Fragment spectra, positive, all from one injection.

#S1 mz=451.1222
strong (>30%): 97.0281 [C5H5O2+] 113.0593 [C6H9O2+]
medium (5-30%): 69.0698 [C5H9+] 71.0490 [C4H7O+] 84.0806 131.0699 [C6H11O3+] 152.0337 157.0490 [C7H9O4+] 183.0284 [C8H7O5+] 188.0549 191.0696 [C11H11O3+] 219.0654 [C12H11O4+] 227.1786 231.0645 [C13H11O4+] 245.1892 247.0593 [C13H11O5+] 261.0601 [C10H13O8+] 275.0542 [C14H11O6+] 277.0698 [C14H13O6+] 298.2003 303.0488 [C15H11O7+] 414.2261
weak (<5%): 95.0489 [C6H7O+] 115.0385 [C5H7O3+] 233.0801 [C13H13O4+] 244.0594 259.0592 [C14H11O5+]
Result: Likely formula C21H22O11 ([M+H]+, ion C21H23O11+). tR 3.4 min.

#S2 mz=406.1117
strong (>30%): 388.1013 [C19H18NO8+]
medium (5-30%): 203.0698 [C12H11O3+] 231.0645 [C13H11O4+] 270.1118 [C16H16NO3+] 316.1169 [C17H18NO5+] 342.0961 [C18H16NO6+] 389.1050
weak (<5%): 114.0547 [C5H8NO2+] 344.1115 [C18H18NO6+]
Result: Tentative composition C19H20NO9+. tR 3.4 min.

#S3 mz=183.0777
strong (>30%): 98.9839 [H4O4P+] 127.0151 [C2H8O4P+]
medium (5-30%): 125.0594 139.0749 155.0463 [C4H12O4P+] 165.0904
weak (<5%): 111.0437 128.0616
Result: C6H15O4P, seen as [M+H]+; assigned to Triethyl phosphate, CCOP(=O)(OCC)OCC. tR 3.5 min.
Chance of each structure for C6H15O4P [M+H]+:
- 96% Triethyl phosphate, CCOP(=O)(OCC)OCC
- 4% something else

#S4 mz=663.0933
strong (>30%): 299.0517 [C14H12NaO6+] 325.0308 [C15H10NaO7+] 343.0412 [C15H12NaO8+]
medium (5-30%): 300.0552 344.0446
Result: The ion is C30H24NaO16+. tR 3.5 min.

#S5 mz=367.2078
strong (>30%): 367.2079 [C18H32NaO6+ (precursor)]
medium (5-30%): 349.1978 [C18H30NaO5+]
weak (<5%): 74.0962 81.0696 [C6H9+] 109.1008 [C8H13+] 113.0342 121.0280 [C7H5O2+] 151.0386 [C8H7O3+] 177.0540 [C10H9O3+] 205.0835 [C10H14NaO3+] 207.0639 209.1287 221.0807 221.1137 [C11H18NaO3+] 235.0594 261.0389 261.0749 273.0750 277.0697 285.0745 289.0710 305.0747 317.0268 321.0974 348.1846 349.0881 349.2366 350.2003
Result: The ion is C18H32NaO6+. tR 3.6 min.
Chance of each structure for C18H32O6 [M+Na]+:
- 14% delta14-10-PhytoF, CCC(O)C=CC1OC(C(O)CCCCCCCC(=O)O)CC1O
- 86% something else

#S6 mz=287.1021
strong (>30%): 120.0441 [C7H6NO+] 122.0597 [C7H8NO+] 138.0546 [C7H8NO2+] 150.0545 [C8H8NO2+]
medium (5-30%): 113.0594 [C6H9O2+] 193.0604 [C9H9N2O3+] 213.0540 [C13H9O3+] 219.0645 [C12H11O4+] 242.0805 [C14H12NO3+] 243.0642 [C14H11O4+] 269.0447 270.0752 [C15H12NO4+]
weak (<5%): 130.0647 [C9H8N+] 163.0724 259.0794
Result: The ion is C15H15N2O4+. tR 3.7 min.

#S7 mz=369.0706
strong (>30%): 113.0342 [C4H5N2O2+] 351.0598 [C18H11N2O6+]
medium (5-30%): 95.0237 [C4H3N2O+] 275.0540 [C14H11O6+] 293.0761 295.0704 [C16H11N2O4+] 308.0909 336.0366 352.0638
weak (<5%): 252.0517 305.1487
Result: C18H13N2O7+ fits the precursor and fragments; [M+H]+ of C18H12N2O7. Structure not assigned. tR 3.7 min.

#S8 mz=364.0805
strong (>30%): 304.0593 [C18H10NO4+] 346.0697 [C20H12NO5+] 364.0802 [C20H14NO6+ (precursor)]
medium (5-30%): 140.0702 305.0629 318.0748 [C19H12NO4+] 322.0682 347.0738
weak (<5%): 273.0537 301.0473 303.0643 [C19H11O4+] 346.2367
Result: Tentative composition C20H14NO6+. tR 3.8 min.

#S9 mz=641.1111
strong (>30%): 231.0645 [C13H11O4+] 277.0699 [C14H13O6+] 303.0490 [C15H11O7+] 321.0594 [C15H13O8+]
medium (5-30%): 203.0698 [C12H11O3+] 204.0776 232.0679 233.0801 [C13H13O4+] 257.0439 [C14H9O5+] 259.0596 [C14H11O5+] 275.0545 [C14H11O6+] 304.0526 322.0628
weak (<5%): 205.0853 [C12H13O3+]
Result: The ion is C30H25O16+. tR 3.8 min.

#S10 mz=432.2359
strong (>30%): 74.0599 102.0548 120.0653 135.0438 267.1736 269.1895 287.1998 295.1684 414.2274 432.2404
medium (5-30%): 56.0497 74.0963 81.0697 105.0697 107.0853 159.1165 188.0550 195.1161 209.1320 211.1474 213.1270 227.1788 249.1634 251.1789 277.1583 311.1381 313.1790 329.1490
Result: Not annotated. tR 3.9 min.

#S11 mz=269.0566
strong (>30%): 225.0306 [C11H10ClO3+] 269.0566 [C13H14ClO4+ (precursor)]
medium (5-30%): 190.0619 [C11H10O3+•] 222.1119 223.0896 251.0461 [C13H12ClO3+] 251.0842
weak (<5%): 150.0908 180.1014 226.0340
Result: Likely formula C13H13ClO4 ([M+H]+, ion C13H14ClO4+). Likely class: Benzopyrans. tR 3.9 min.

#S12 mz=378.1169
strong (>30%): 272.0909 [C15H14NO4+]
medium (5-30%): 273.0955 282.0752 [C16H12NO4+] 360.0526 360.1060 [C18H18NO7+]
weak (<5%): 342.0419
Result: The ion is C18H20NO8+. tR 4.0 min.

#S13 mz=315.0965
strong (>30%): 297.0858 [C16H13N2O4+]
medium (5-30%): 298.0891 315.0963 [C16H15N2O5+ (precursor)]
Result: Tentative composition C16H15N2O5+. tR 4.0 min.

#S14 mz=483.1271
strong (>30%): 273.0386 [C14H9O6+] 327.0851 [C18H15O6+] 349.0692 [C20H13O6+] 377.0641 [C21H13O7+] 395.0747 [C21H15O8+] 421.0903 [C23H17O8+] 439.1010 [C23H19O9+] 465.1172 [C25H21O9+]
medium (5-30%): 69.0334 [C4H5O+] 299.0538 [C16H11O6+] 309.0746 [C18H13O5+] 318.1116 321.0745 [C19H13O5+] 325.0329 [C17H9O7+] 335.0537 [C19H11O6+] 350.0723 351.0845 [C20H15O6+] 359.0531 375.0853 [C22H15O6+] 378.0673 379.0792 [C21H15O7+] 396.0775 403.0796 [C23H15O7+] 419.0686 422.0934 423.0685 [C22H15O9+] 437.0786 466.1202
Result: Level 4: C25H23O10+. tR 4.0 min.

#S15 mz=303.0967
strong (>30%): 231.0645 [C13H11O4+] 240.0648 [C14H10NO3+] 257.0437 [C14H9O5+] 258.0750 [C14H12NO4+] 276.0858 [C14H14NO5+] 285.0862 [C15H13N2O4+] 303.0962 [C15H15N2O5+ (precursor)]
medium (5-30%): 113.0594 [C6H9O2+] 203.0697 [C12H11O3+] 227.0445 [C12H7N2O3+] 232.0679 259.0588 [C14H11O5+] 275.0552 277.0890 284.0541 286.0666
weak (<5%): 258.0478 262.0705 [C13H12NO5+] 285.0585
Result: Tentative composition C15H15N2O5+. tR 4.0 min.

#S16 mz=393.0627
strong (>30%): 243.0645 [C14H11O4+] 272.0670 [C15H12O5+•] 275.0362 [C14H11O4S+] 303.0312 [C15H11O5S+] 393.0624 [C18H17O8S+ (precursor)]
medium (5-30%): 55.0181 [C3H3O+] 145.1007 [C11H13+] 147.1164 149.0228 [C8H5O3+] 170.0807 244.0681 259.0401 271.0587 [C15H11O5+] 271.0836 273.0724 276.0394 276.0674 304.0359 305.0470 [C15H13O5S+] 313.0517 [C17H13O4S+] 330.0781 347.0573 [C17H15O6S+]
weak (<5%): 85.0282 [C4H5O2+]
Result: Likely formula C18H16O8S ([M+H]+, ion C18H17O8S+). tR 4.0 min.

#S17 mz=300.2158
strong (>30%): 159.1163 [C12H15+] 247.1685 [C16H23O2+]
medium (5-30%): 81.0697 [C6H9+] 93.0696 [C7H9+] 95.0853 [C7H11+] 105.0696 [C8H9+] 107.0852 [C8H11+] 109.1009 [C8H13+] 119.0852 [C9H11+] 121.1008 127.1114 133.1008 [C10H13+] 139.0750 145.1008 [C11H13+] 147.1164 [C11H15+] 149.0957 [C10H13O+] 161.0956 163.0746 167.1062 177.0904 179.1061 187.1477 [C14H19+] 201.1632 [C15H21+] 205.1218 [C13H17O2+] 219.1738 [C15H23O+] 229.1580 [C16H21O+] 248.1721 265.1792 [C16H25O3+]
Result: Level 3: related to the [M+NH4]+ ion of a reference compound, CC(CCC1(C)C(C)CCC2(CO)C(CO)=CCCC21)CC(=O)O, with -C4H8 (-56.0626 Da). (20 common, 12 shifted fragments) Likely C16H26O4, observed as [M+NH4]+. The scaffold is a hypothesis. tR 4.1 min.

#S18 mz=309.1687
strong (>30%): 109.0645 [C7H9O+] 121.0645 [C8H9O+] 137.0594 [C8H9O2+] 149.0593 [C9H9O2+] 309.1681 [C17H25O5+ (precursor)]
medium (5-30%): 79.0540 [C6H7+] 81.0697 [C6H9+] 83.0853 [C6H11+] 93.0697 [C7H9+] 95.0853 [C7H11+] 105.0696 [C8H9+] 107.0489 [C7H7O+] 119.0852 [C9H11+] 131.0852 [C10H11+] 133.1008 [C10H13+] 135.1165 [C10H15+] 145.1008 [C11H13+] 147.0800 [C10H11O+] 159.1163 [C12H15+] 163.0749 [C10H11O2+] 167.0700 [C9H11O3+] 175.0747 [C11H11O2+] 213.1270 [C15H17O+] 219.1373 [C14H19O2+] 241.1216 [C16H17O2+] 259.1322 [C16H19O3+] 273.1841 291.1940
Result: The ion is C17H25O5+. tR 4.1 min.

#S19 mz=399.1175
strong (>30%): 324.0855 [C18H14NO5+] 381.1069 [C20H17N2O6+] 399.1176 [C20H19N2O7+ (precursor)]
medium (5-30%): 271.0833 272.0909 [C15H14NO4+] 282.0752 [C16H12NO4+] 325.0891 352.0804 [C19H14NO6+] 353.1127 [C19H17N2O5+] 363.0962 [C20H15N2O5+] 382.1104
weak (<5%): 296.0906 [C17H14NO4+] 308.0909 [C18H14NO4+] 370.0905 [C19H16NO7+]
Result: Likely formula C20H18N2O7 ([M+H]+, ion C20H19N2O7+). tR 4.1 min.

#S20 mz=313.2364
strong (>30%): 67.0542 [C5H7+] 81.0697 [C6H9+] 93.0697 [C7H9+] 95.0853 [C7H11+] 107.0853 [C8H11+] 109.1009 [C8H13+] 121.1008 123.1165 [C9H15+] 135.1165 [C10H15+] 149.1320 [C11H17+] 277.2154 [C18H29O2+]
medium (5-30%): 79.0540 [C6H7+] 99.0438 119.0852 [C9H11+] 133.1008 [C10H13+] 135.0800 147.1164 [C11H15+] 149.0957 153.0541 153.0905 163.1112 163.1476 [C12H19+] 167.1061 [C10H15O2+] 168.1012 181.1218 195.1376 [C12H19O2+] 241.1942 [C18H25+] 259.2050 [C18H27O+]
Result: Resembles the [M+H]+ spectrum of 11-deoxy Prostaglandin F1-beta (CCCCCC(O)C=CC1CCC(O)C1CCCCCCC(=O)O, m/z 341.2686); the precursor differs by -C2H4. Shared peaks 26, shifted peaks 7. Likely C18H32O4, observed as [M+H]+. The formula is firmer than the structure. tR 4.2 min.

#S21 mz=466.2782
strong (>30%): 466.2785 [C25H40NO7+ (precursor)]
medium (5-30%): 120.0441 [C7H6NO+] 162.0544 [C9H8NO2+] 180.0650 [C9H10NO3+] 232.1325 [C14H18NO2+] 256.1324 [C16H18NO2+] 292.1537 [C16H22NO4+] 310.1429 394.2362 [C25H32NO3+] 412.2470 [C25H34NO4+] 430.2574 [C25H36NO5+] 448.2680 [C25H38NO6+]
weak (<5%): 71.0854 [C5H11+] 109.1009 [C8H13+] 158.0595 [C10H8NO+] 174.0546 [C10H8NO2+] 216.1377 [C14H18NO+] 228.1377 [C15H18NO+] 274.1432 [C16H20NO3+] 276.1591 [C16H22NO3+] 286.1434 290.1740 [C17H24NO3+] 294.1479 296.1634 346.1637 364.1742 [C19H26NO6+] 431.2613 449.2708
Result: The ion is C25H40NO7+. tR 4.2 min.

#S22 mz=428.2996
strong (>30%): 72.0806 [C4H10N+] 118.0859 [C5H12NO2+] 139.1114 [C9H15O+] 210.1847 [C13H24NO+] 256.1901 [C14H26NO3+] 410.2888 [C23H40NO5+]
medium (5-30%): 55.0544 [C4H7+] 67.0542 [C5H7+] 71.0854 [C5H11+] 81.0697 [C6H9+] 95.0853 [C7H11+] 99.0802 [C6H11O+] 109.1009 [C8H13+] 110.0963 [C7H12N+] 116.0703 [C5H10NO2+] 144.1015 [C7H14NO2+] 155.1300 157.1218 [C9H17O2+] 173.1170 [C9H17O3+] 226.1794 [C13H24NO2+] 238.1796 [C14H24NO2+] 257.1932 266.2109 [C16H28NO2+] 272.1848 [C14H26NO4+] 293.2103 [C18H29O3+] 364.2835 [C22H38NO3+] 411.2918 428.3034 [C23H42NO6+ (precursor)]
Result: Likely formula C23H41NO6 ([M+H]+, ion C23H42NO6+). Likely class: Carboxylic acids and derivatives. tR 4.4 min.

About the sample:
Organism: Alternaria
MS platform: Q Exactive
This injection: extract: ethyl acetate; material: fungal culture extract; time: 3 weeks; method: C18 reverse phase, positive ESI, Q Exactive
Study: Chemical and Genetic Fungal Diversity
